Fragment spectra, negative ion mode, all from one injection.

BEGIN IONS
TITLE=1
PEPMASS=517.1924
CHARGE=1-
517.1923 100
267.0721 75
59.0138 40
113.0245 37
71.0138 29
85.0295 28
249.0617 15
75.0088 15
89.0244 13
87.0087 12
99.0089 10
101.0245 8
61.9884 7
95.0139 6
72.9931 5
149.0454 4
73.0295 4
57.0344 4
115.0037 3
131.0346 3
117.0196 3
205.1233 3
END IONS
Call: Peaks explained: 267.0721 C9H15O9-, 113.0245 C5H5O3-, 59.0138 C2H3O2-. Composition C23H33O13-; not identified further. Collision energy 27.5.

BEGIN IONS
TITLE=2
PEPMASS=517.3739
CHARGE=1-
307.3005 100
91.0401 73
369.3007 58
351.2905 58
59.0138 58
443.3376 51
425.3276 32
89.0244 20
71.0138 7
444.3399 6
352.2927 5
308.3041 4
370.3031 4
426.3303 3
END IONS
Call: Fragment formulas: 369.3007 C22H41O4-, 307.3005 C21H39O-, 91.0401 C3H7O3-. Composition C28H53O8-; not identified further. Class: Glycerolipids. Collision energy 27.5.

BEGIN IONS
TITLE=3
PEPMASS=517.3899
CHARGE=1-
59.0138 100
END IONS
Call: Composition C32H53O5-; not identified further. Collision energy 27.5.
Chance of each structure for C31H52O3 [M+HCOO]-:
- alpha-Irigermanal, CC(=CCCC1(C)C(CCCO)C(=C(C)C=O)CCC1(C)O)CCC1C(C)=CCC(C)C1(C)C: 14%
- gamma-Irigermanal, C=C1CCC(C)C(C)(C)C1CCC(C)=CCCC1(C)C(CCCO)C(=C(C)C=O)CCC1(C)O: 4%
- not listed: 82%

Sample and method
Study organism: Tamarindus indica
Acquired on: Q Exactive
Title: Reference metabolome of Tamarindus indica, several tissues, redundant spectra removed
